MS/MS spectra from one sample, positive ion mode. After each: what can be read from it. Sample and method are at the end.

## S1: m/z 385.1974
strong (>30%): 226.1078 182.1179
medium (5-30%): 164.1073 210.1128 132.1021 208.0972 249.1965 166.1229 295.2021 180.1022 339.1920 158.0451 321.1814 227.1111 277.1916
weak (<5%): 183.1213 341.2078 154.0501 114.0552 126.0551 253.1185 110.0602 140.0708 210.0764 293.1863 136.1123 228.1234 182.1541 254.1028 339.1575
Likely formula C18H28N2O7 ([M+H]+, ion C18H29N2O7+). Retention 3.9 min.
Peak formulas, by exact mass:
m/z 132.1021 C6H14NO2+
m/z 158.0451 C6H8NO4+
m/z 164.1073 C10H14NO+
m/z 166.1229 C10H16NO+
m/z 180.1022 C10H14NO2+
m/z 182.1179 C10H16NO2+
m/z 208.0972 C11H14NO3+
m/z 210.1128 C11H16NO3+
m/z 226.1078 C11H16NO4+
m/z 249.1965 C15H25N2O+
m/z 277.1916 C16H25N2O2+
m/z 295.2021 C16H27N2O3+ loss of C2H2O4
m/z 321.1814 C17H25N2O4+ loss of CH2O2 + H2O
m/z 339.1920 C17H27N2O5+ loss of CH2O2
m/z 341.2078 C17H29N2O5+ loss of CO2

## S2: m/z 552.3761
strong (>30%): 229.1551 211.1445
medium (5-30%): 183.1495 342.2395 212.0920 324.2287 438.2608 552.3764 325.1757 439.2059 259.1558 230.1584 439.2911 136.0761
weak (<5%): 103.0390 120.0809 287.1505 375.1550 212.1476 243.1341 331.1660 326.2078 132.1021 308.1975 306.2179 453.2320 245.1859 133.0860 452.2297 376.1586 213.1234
Likely formula C28H49N5O6 ([M+H]+, ion C28H50N5O6+). Retention 3.9 min.
Peak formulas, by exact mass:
m/z 103.0390 C4H7O3+
m/z 183.1495 C10H19N2O+
m/z 211.1445 C11H19N2O2+
m/z 212.0920 C10H14NO4+
m/z 229.1551 C11H21N2O3+
m/z 259.1558 C14H19N4O+
m/z 287.1505 C15H19N4O2+
m/z 324.2287 C17H30N3O3+
m/z 325.1757 C16H25N2O5+
m/z 342.2395 C17H32N3O4+
m/z 438.2608 C22H36N3O6+
m/z 439.2911 C22H39N4O5+
m/z 552.3764 C28H50N5O6+ (precursor)
Candidates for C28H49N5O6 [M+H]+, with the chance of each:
10% CCC(C)C(N)C(=O)N1CCCC1C(=O)NC(C(=O)N1CCCC1C(=O)NC(C(=O)O)C(C)CC)C(C)CC (in silico)
4% CC(C)CC(NC(=O)C(CC(C)C)NC(=O)C1CCCN1C(=O)C(CC(C)C)NC(=O)C1CCCN1)C(=O)O
86% not listed

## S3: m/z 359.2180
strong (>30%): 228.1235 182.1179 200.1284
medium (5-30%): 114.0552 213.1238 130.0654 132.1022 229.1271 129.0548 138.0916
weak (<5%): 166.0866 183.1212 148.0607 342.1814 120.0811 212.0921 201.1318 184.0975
Likely formula C17H30N2O6 ([M+H]+, ion C17H31N2O6+). Likely class: Carboxylic acids and derivatives. Retention 4.0 min.
Peak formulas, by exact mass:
m/z 114.0552 C5H8NO2+
m/z 129.0548 C6H9O3+
m/z 130.0654 C9H8N+
m/z 132.1022 C6H14NO2+
m/z 138.0916 C8H12NO+
m/z 166.0866 C9H12NO2+
m/z 182.1179 C10H16NO2+
m/z 200.1284 C10H18NO3+
m/z 213.1238 C10H17N2O3+
m/z 228.1235 C11H18NO4+

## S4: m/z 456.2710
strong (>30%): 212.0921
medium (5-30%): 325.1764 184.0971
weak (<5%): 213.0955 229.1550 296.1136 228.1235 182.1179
Likely formula C22H37N3O7 ([M+H]+, ion C22H38N3O7+). Retention 4.0 min.
Peak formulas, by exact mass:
m/z 184.0971 C9H14NO3+
m/z 212.0921 C10H14NO4+
m/z 229.1550 C11H21N2O3+
m/z 325.1764 C16H25N2O5+

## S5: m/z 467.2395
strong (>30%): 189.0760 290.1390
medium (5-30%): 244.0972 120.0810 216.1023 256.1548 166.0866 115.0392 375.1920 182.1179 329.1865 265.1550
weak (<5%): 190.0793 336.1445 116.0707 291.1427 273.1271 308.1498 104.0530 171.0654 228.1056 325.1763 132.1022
Likely formula C23H34N2O8 ([M+H]+, ion C23H35N2O8+). Retention 4.0 min.
Peak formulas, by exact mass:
m/z 115.0392 C5H7O3+
m/z 166.0866 C9H12NO2+
m/z 182.1179 C10H16NO2+
m/z 189.0760 C8H13O5+
m/z 216.1023 C13H14NO2+
m/z 244.0972 C14H14NO3+
m/z 256.1548 C13H22NO4+
m/z 265.1550 C14H21N2O3+
m/z 290.1390 C16H20NO4+
m/z 329.1865 C19H25N2O3+
m/z 336.1445 C17H22NO6+
m/z 375.1920 C20H27N2O5+ loss of C3H8O3

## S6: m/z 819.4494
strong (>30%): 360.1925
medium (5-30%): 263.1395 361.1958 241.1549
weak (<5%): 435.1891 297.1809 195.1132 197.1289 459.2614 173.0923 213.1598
Unassigned. Retention 4.0 min.

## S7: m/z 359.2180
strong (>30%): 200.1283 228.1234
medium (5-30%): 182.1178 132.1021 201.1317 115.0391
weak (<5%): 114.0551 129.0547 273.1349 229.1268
Likely formula C17H30N2O6 ([M+H]+, ion C17H31N2O6+). Likely class: Carboxylic acids and derivatives. Retention 4.1 min.
Peak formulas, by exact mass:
m/z 114.0551 C5H8NO2+
m/z 115.0391 C5H7O3+
m/z 132.1021 C6H14NO2+
m/z 182.1178 C10H16NO2+
m/z 200.1283 C10H18NO3+
m/z 228.1234 C11H18NO4+

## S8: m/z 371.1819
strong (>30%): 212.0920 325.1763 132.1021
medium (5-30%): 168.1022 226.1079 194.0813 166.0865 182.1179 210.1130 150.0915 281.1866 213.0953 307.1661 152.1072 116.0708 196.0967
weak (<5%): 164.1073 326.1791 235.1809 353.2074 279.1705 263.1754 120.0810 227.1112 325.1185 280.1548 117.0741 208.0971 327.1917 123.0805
Likely formula C17H26N2O7 ([M+H]+, ion C17H27N2O7+). Retention 4.1 min.
Peak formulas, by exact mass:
m/z 116.0708 C5H10NO2+
m/z 132.1021 C6H14NO2+
m/z 150.0915 C9H12NO+
m/z 152.1072 C9H14NO+
m/z 164.1073 C10H14NO+
m/z 166.0865 C9H12NO2+
m/z 168.1022 C9H14NO2+
m/z 182.1179 C10H16NO2+
m/z 194.0813 C10H12NO3+
m/z 196.0967 C10H14NO3+
m/z 210.1130 C11H16NO3+
m/z 212.0920 C10H14NO4+
m/z 226.1079 C11H16NO4+
m/z 281.1866 C15H25N2O3+ loss of C2H2O4
m/z 307.1661 C16H23N2O4+ loss of CH2O2 + H2O
m/z 325.1763 C16H25N2O5+ loss of CH2O2

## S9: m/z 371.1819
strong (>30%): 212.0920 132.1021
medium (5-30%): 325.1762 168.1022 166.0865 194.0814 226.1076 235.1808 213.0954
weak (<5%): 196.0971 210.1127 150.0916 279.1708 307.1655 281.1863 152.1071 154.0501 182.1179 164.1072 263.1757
Likely formula C17H26N2O7 ([M+H]+, ion C17H27N2O7+). Retention 4.2 min.
Peak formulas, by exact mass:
m/z 132.1021 C6H14NO2+
m/z 166.0865 C9H12NO2+
m/z 168.1022 C9H14NO2+
m/z 194.0814 C10H12NO3+
m/z 196.0971 C10H14NO3+
m/z 210.1127 C11H16NO3+
m/z 212.0920 C10H14NO4+
m/z 226.1076 C11H16NO4+
m/z 235.1808 C14H23N2O+
m/z 325.1762 C16H25N2O5+ loss of CH2O2

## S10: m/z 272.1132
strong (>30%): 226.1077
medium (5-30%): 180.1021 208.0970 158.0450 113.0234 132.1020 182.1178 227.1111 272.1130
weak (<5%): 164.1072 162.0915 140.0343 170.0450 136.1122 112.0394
Composition C12H18NO6+; not identified further. Retention 4.2 min.
Peak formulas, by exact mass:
m/z 113.0234 C5H5O3+
m/z 132.1020 C6H14NO2+
m/z 158.0450 C6H8NO4+
m/z 164.1072 C10H14NO+
m/z 180.1021 C10H14NO2+ loss of C2H4O4
m/z 182.1178 C10H16NO2+ loss of C2H2O4
m/z 208.0970 C11H14NO3+ loss of CH2O2 + H2O
m/z 226.1077 C11H16NO4+ loss of CH2O2
m/z 272.1130 C12H18NO6+ (precursor)

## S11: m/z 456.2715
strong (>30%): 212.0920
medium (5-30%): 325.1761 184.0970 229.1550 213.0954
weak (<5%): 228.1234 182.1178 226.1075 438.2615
Likely formula C22H37N3O7 ([M+H]+, ion C22H38N3O7+). Retention 4.2 min.
Peak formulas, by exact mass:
m/z 184.0970 C9H14NO3+
m/z 212.0920 C10H14NO4+
m/z 228.1234 C11H18NO4+
m/z 229.1550 C11H21N2O3+
m/z 325.1761 C16H25N2O5+

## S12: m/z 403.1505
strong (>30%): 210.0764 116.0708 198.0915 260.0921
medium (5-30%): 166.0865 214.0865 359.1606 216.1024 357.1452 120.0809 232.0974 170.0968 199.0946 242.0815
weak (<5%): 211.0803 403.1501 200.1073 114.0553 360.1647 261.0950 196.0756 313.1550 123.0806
Likely formula C20H22N2O7 ([M+H]+, ion C20H23N2O7+). Retention 4.2 min.
Peak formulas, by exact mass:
m/z 116.0708 C5H10NO2+
m/z 166.0865 C9H12NO2+
m/z 170.0968 C12H12N+
m/z 198.0915 C13H12NO+
m/z 210.0764 C10H12NO4+
m/z 214.0865 C13H12NO2+
m/z 216.1024 C13H14NO2+
m/z 232.0974 C13H14NO3+
m/z 242.0815 C14H12NO3+
m/z 260.0921 C14H14NO4+
m/z 357.1452 C19H21N2O5+ loss of CH2O2
m/z 359.1606 C19H23N2O5+ loss of CO2
m/z 403.1501 C20H23N2O7+ (precursor)

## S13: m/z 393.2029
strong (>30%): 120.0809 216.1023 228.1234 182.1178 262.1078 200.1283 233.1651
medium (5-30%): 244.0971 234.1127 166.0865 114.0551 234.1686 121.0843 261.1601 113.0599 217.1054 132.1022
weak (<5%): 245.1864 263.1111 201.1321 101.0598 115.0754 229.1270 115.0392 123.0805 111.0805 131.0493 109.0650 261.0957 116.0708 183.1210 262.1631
Likely formula C20H28N2O6 ([M+H]+, ion C20H29N2O6+). Retention 4.3 min.
Peak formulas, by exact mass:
m/z 113.0599 C6H9O2+
m/z 114.0551 C5H8NO2+
m/z 132.1022 C6H14NO2+
m/z 166.0865 C9H12NO2+
m/z 182.1178 C10H16NO2+
m/z 200.1283 C10H18NO3+
m/z 216.1023 C13H14NO2+
m/z 228.1234 C11H18NO4+
m/z 233.1651 C14H21N2O+
m/z 234.1127 C13H16NO3+
m/z 244.0971 C14H14NO3+
m/z 245.1864 C12H25N2O3+
m/z 261.1601 C15H21N2O2+
m/z 262.1078 C14H16NO4+

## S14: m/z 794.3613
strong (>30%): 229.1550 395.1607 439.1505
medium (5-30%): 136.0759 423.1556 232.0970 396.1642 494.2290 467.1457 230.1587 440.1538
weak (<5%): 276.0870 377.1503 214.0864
Not annotated. Retention 4.3 min.

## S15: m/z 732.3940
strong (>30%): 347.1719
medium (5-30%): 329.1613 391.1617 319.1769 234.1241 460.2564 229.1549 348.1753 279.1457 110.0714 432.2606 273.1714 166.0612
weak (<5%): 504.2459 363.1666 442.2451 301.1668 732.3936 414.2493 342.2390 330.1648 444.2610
No annotation. Retention 4.3 min.

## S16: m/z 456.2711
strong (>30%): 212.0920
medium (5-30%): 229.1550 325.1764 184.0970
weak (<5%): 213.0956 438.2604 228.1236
Likely formula C22H37N3O7 ([M+H]+, ion C22H38N3O7+). Retention 4.3 min.
Peak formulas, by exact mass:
m/z 184.0970 C9H14NO3+
m/z 212.0920 C10H14NO4+
m/z 229.1550 C11H21N2O3+
m/z 325.1764 C16H25N2O5+

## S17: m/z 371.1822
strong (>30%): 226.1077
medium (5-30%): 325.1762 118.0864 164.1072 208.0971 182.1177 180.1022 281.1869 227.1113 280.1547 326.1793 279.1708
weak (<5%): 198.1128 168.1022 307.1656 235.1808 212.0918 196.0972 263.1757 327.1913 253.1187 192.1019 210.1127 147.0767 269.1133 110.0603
Likely formula C17H26N2O7 ([M+H]+, ion C17H27N2O7+). Retention 4.3 min.
Peak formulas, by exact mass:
m/z 118.0864 C5H12NO2+
m/z 164.1072 C10H14NO+
m/z 168.1022 C9H14NO2+
m/z 180.1022 C10H14NO2+
m/z 182.1177 C10H16NO2+
m/z 198.1128 C10H16NO3+
m/z 208.0971 C11H14NO3+
m/z 226.1077 C11H16NO4+
m/z 279.1708 C15H23N2O3+ loss of C2H4O4
m/z 280.1547 C15H22NO4+ loss of C2H5NO3
m/z 281.1869 C15H25N2O3+ loss of C2H2O4
m/z 325.1762 C16H25N2O5+ loss of CH2O2

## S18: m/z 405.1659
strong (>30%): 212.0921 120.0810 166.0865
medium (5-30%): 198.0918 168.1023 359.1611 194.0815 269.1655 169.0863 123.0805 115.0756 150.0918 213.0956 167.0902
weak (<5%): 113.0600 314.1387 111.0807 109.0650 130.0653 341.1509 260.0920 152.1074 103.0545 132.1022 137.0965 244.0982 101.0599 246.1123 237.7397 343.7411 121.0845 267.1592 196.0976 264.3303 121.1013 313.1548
Likely formula C20H24N2O7 ([M+H]+, ion C20H25N2O7+). Retention 4.3 min.
Peak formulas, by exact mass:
m/z 103.0545 C8H7+
m/z 109.0650 C7H9O+
m/z 111.0807 C7H11O+
m/z 113.0600 C6H9O2+
m/z 115.0756 C6H11O2+
m/z 123.0805 C8H11O+
m/z 130.0653 C9H8N+
m/z 150.0918 C9H12NO+
m/z 152.1074 C9H14NO+
m/z 166.0865 C9H12NO2+
m/z 168.1023 C9H14NO2+
m/z 169.0863 C9H13O3+
m/z 194.0815 C10H12NO3+
m/z 198.0918 C13H12NO+
m/z 212.0921 C10H14NO4+
m/z 260.0920 C14H14NO4+
m/z 269.1655 C17H21N2O+
m/z 314.1387 C18H20NO4+ loss of C2H5NO3
m/z 341.1509 C19H21N2O4+ loss of CH2O2 + H2O
m/z 359.1611 C19H23N2O5+ loss of CH2O2

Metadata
Organism: Methylibium sp. CF468
Instrument: Q Exactive
Study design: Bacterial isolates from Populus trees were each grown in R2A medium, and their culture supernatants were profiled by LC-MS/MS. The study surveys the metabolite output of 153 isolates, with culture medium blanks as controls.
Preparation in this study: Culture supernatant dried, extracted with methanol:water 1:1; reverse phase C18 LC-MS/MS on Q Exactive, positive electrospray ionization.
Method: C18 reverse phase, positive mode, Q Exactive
Medium: R2A
Extract: methanol-water (1:1)
Strain: Methylibium sp. CF468
Material: culture supernatant
Title: Populus trees 153 microbial isolates
